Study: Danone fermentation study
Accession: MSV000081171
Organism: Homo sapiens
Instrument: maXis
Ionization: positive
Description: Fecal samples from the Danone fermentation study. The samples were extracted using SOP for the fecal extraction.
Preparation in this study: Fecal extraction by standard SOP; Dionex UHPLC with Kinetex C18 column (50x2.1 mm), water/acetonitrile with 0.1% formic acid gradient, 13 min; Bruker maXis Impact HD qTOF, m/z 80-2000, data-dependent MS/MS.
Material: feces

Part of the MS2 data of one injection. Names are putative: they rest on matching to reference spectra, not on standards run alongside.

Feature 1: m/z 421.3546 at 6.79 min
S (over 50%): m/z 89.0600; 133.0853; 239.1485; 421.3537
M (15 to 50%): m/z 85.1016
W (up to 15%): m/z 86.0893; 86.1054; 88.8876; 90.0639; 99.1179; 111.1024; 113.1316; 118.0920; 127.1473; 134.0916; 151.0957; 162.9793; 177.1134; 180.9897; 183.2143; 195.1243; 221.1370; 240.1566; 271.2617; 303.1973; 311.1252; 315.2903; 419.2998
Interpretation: C23H49O6+; most likely C23H48O6 as [M+H]+. No structure assigned. Class: Organooxygen compounds. Confidence 0.94.
Candidates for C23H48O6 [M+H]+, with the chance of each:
2-[2-[2-[2-(2-tridecoxyethoxy)ethoxy]ethoxy]ethoxy]ethanol, CCCCCCCCCCCCCOCCOCCOCCOCCOCCO: 0.46
CC(C)CC(C)CC(C)CC(C)COCCOCCOCCOCCOCCO: 0.04
CC(C)CC(C)CCCC(C)CCOCCOCCOCCOCCOCCO: 0.03
other: 0.47
Annotated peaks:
85.1016 C6H13+
113.1316 C8H17+
127.1473 C9H19+
151.0957 C6H15O4+
239.1485 C10H23O6+
271.2617 C17H35O2+
315.2903 C19H39O3+
421.3537 precursor

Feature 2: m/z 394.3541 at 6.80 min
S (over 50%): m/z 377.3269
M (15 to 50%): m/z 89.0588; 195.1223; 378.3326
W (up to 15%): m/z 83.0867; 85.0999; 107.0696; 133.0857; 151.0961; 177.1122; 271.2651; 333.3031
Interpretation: C21H48NO5+; most likely C21H44O5 as [M+NH4]+. No structure assigned. Class: Organooxygen compounds. Confidence 0.90.
Candidates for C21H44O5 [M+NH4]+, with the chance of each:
2-[2-[2-(2-tridecoxyethoxy)ethoxy]ethoxy]ethanol, CCCCCCCCCCCCCOCCOCCOCCOCCO: 0.25
2-[2-[2-[2-(11-methyldodecoxy)ethoxy]ethoxy]ethoxy]ethanol, CC(C)CCCCCCCCCCOCCOCCOCCOCCO: 0.03
other: 0.72
Annotated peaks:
151.0961 C6H15O4+
195.1223 C8H19O5+
377.3269 C21H45O5+ (loss of NH3)

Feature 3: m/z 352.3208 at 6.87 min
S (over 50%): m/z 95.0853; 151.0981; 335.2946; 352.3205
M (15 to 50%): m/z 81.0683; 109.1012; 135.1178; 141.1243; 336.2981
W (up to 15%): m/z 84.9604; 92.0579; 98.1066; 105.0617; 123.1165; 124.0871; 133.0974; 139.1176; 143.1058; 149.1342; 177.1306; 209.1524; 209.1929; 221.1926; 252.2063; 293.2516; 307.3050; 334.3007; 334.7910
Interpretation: Ion formula C22H42NO2+; adduct and structure open. Confidence 0.99.
Annotated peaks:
95.0853 C7H11+
109.1012 C8H13+
123.1165 C9H15+
143.1058 C8H15O2+
151.0981 C9H13NO+•
209.1524 C13H21O2+
335.2946 C22H39O2+ (loss of NH3)
352.3205 precursor

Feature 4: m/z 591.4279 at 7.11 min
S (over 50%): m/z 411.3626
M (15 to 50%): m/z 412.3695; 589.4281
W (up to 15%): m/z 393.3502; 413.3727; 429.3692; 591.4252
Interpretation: C35H59O7+; most likely C35H58O7 as [M+H]+. No structure assigned. Confidence 0.92.
Candidates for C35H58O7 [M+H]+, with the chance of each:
CCC(CCC(C)C1CCC2C3C(=O)C=C4CC(OC5OC(CO)C(O)C(O)C5O)CCC4(C)C3CCC12C)C(C)C: 0.47
other: 0.53
Annotated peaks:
393.3502 C29H45+
411.3626 C29H47O+
412.3695 C29H48O+•
591.4252 precursor

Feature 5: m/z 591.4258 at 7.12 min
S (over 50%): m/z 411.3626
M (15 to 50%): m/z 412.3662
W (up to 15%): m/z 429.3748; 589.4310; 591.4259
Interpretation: C35H59O7+; most likely C35H58O7 as [M+H]+. No structure assigned. Confidence 0.95.
Candidates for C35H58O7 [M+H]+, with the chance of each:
CCC(CCC(C)C1CCC2C3C(=O)C=C4CC(OC5OC(CO)C(O)C(O)C5O)CCC4(C)C3CCC12C)C(C)C: 0.47
other: 0.53
Annotated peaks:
411.3626 C29H47O+
591.4259 precursor

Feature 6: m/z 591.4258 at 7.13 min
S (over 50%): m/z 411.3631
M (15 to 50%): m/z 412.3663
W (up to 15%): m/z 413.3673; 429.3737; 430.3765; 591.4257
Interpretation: C35H59O7+; most likely C35H58O7 as [M+H]+. No structure assigned. Confidence 0.95.
Candidates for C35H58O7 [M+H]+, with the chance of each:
CCC(CCC(C)C1CCC2C3C(=O)C=C4CC(OC5OC(CO)C(O)C(O)C5O)CCC4(C)C3CCC12C)C(C)C: 0.47
other: 0.53
Annotated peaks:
411.3631 C29H47O+
429.3737 C29H49O2+
591.4257 precursor

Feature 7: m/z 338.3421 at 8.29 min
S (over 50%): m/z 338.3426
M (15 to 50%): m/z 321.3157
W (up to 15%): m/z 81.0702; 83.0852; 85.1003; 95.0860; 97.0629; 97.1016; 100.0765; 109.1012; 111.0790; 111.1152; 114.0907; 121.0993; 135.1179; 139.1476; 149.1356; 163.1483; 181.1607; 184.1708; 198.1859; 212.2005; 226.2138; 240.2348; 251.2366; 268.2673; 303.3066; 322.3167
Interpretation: C22H44NO+; most likely C22H43NO as [M+H]+. No structure assigned. Confidence 0.97.
Annotated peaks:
81.0702 C6H9+
83.0852 C6H11+
85.1003 C6H13+
95.0860 C7H11+
97.1016 C7H13+
100.0765 C5H10NO+
109.1012 C8H13+
114.0907 C6H12NO+
139.1476 C10H19+
163.1483 C12H19+
198.1859 C12H24NO+
212.2005 C13H26NO+
251.2366 C17H31O+ (loss of C5H13N)
321.3157 C22H41O+ (loss of NH3)
338.3426 precursor

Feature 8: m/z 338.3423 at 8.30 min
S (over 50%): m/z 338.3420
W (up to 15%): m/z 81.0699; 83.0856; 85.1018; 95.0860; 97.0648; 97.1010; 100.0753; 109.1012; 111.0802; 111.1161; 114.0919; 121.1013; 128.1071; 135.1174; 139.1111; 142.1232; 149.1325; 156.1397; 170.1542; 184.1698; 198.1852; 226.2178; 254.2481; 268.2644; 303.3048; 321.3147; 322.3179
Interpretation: [M+H]+ of FA 22:1 amide, C22H43NO; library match, given at the level the spectrum supports. (fatty acid amide).
Annotated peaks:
81.0699 C6H9+
83.0856 C6H11+
85.1018 C6H13+
95.0860 C7H11+
97.0648 C6H9O+
97.1010 C7H13+
100.0753 C5H10NO+
109.1012 C8H13+
111.0802 C7H11O+
111.1161 C8H15+
114.0919 C6H12NO+
121.1013 C9H13+
128.1071 C7H14NO+
135.1174 C10H15+
139.1111 C9H15O+
142.1232 C8H16NO+
149.1325 C11H17+
170.1542 C10H20NO+
184.1698 C11H22NO+
198.1852 C12H24NO+
254.2481 C16H32NO+ (loss of C6H12)
268.2644 C17H34NO+ (loss of C5H10)
303.3048 C22H39+ (loss of H2O + NH3)
321.3147 C22H41O+ (loss of NH3)
338.3420 precursor

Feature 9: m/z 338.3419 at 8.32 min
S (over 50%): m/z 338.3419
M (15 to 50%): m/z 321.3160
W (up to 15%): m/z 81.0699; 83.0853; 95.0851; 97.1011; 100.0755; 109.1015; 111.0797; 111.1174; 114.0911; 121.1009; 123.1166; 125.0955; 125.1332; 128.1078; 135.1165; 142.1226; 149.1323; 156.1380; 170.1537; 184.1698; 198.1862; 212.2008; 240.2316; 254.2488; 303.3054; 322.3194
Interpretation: C22H43NO, seen as [M+H]+: FA 22:1 amide. Compound class: fatty acid amide.
Annotated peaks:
81.0699 C6H9+
83.0853 C6H11+
95.0851 C7H11+
97.1011 C7H13+
100.0755 C5H10NO+
109.1015 C8H13+
111.0797 C7H11O+
111.1174 C8H15+
114.0911 C6H12NO+
121.1009 C9H13+
123.1166 C9H15+
125.0955 C8H13O+
125.1332 C9H17+
128.1078 C7H14NO+
135.1165 C10H15+
142.1226 C8H16NO+
149.1323 C11H17+
156.1380 C9H18NO+
170.1537 C10H20NO+
184.1698 C11H22NO+
212.2008 C13H26NO+
240.2316 C15H30NO+ (loss of C7H14)
254.2488 C16H32NO+ (loss of C6H12)
303.3054 C22H39+ (loss of H2O + NH3)
321.3160 C22H41O+ (loss of NH3)
338.3419 precursor

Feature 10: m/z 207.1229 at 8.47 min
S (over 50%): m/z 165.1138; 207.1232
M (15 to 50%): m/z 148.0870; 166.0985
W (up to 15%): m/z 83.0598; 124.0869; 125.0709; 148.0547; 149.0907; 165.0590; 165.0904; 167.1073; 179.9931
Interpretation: Ion formula C10H15N4O+; adduct and structure open. Confidence 0.92.
Annotated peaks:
83.0598 C4H7N2+
124.0869 C6H10N3+ (loss of C4H5NO)
125.0709 C6H9N2O+ (loss of C4H6N2)
148.0870 C8H10N3+ (loss of C2H5NO)
165.1138 C8H13N4+ (loss of C2H2O)
207.1232 precursor

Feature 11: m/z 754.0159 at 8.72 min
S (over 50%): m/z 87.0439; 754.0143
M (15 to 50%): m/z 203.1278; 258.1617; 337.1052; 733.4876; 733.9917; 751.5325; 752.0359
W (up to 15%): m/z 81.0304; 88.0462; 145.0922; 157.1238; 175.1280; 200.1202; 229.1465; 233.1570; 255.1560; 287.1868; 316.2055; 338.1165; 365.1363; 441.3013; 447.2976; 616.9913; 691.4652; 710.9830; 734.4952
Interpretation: Unknown.

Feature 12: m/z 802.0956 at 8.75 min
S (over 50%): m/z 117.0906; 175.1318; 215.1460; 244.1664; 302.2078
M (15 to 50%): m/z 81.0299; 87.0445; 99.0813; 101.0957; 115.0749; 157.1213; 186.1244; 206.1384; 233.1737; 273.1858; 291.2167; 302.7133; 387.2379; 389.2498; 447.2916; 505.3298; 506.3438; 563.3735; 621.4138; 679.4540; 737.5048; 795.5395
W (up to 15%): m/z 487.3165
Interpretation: Unknown.

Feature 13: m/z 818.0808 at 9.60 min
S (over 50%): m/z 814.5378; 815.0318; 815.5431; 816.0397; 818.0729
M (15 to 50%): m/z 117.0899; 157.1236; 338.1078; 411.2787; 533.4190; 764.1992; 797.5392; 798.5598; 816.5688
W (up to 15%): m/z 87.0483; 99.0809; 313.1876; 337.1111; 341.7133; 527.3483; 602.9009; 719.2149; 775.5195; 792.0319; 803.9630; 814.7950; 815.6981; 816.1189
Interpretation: Not annotated.

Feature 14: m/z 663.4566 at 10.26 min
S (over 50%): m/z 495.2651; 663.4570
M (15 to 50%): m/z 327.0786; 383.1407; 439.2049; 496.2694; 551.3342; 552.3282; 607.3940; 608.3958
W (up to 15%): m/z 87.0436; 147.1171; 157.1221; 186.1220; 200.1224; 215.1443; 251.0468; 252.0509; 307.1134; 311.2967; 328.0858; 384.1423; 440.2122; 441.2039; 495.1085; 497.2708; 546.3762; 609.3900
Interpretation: Putatively Tris(2,4-di-tert-butylphenyl)phosphate (C42H63O4P, [M+H]+): CC(C)(C)c1ccc(OP(=O)(Oc2ccc(C(C)(C)C)cc2C(C)(C)C)Oc2ccc(C(C)(C)C)cc2C(C)(C)C)c(C(C)(C)C)c1. (Organic acids and derivatives / Organic phosphoric acids and derivatives).
Annotated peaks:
383.1407 C22H24O4P+
439.2049 C26H32O4P+
440.2122 C26H33O4P+•
495.2651 C30H40O4P+
663.4570 precursor

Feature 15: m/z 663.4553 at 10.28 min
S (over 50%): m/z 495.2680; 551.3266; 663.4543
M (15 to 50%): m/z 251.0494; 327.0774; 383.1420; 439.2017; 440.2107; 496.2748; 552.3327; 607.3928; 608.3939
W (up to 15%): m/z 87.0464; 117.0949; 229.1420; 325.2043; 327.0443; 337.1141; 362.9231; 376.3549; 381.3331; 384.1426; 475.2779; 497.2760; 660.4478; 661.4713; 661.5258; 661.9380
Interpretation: Level 3: C42H63O4P | [M+H]+ | Tris(2,4-di-tert-butylphenyl)phosphate or isomer | CC(C)(C)c1cc(C(C)(C)C)ccc1OP(=O)(Oc1ccc(C(C)(C)C)cc1C(C)(C)C)Oc1ccc(C(C)(C)C)cc1C(C)(C)C.
Annotated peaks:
327.0774 C18H16O4P+
383.1420 C22H24O4P+
439.2017 C26H32O4P+
440.2107 C26H33O4P+•
495.2680 C30H40O4P+
496.2748 C30H41O4P+•
551.3266 C34H48O4P+
607.3928 C38H56O4P+ (loss of C4H8)
663.4543 precursor
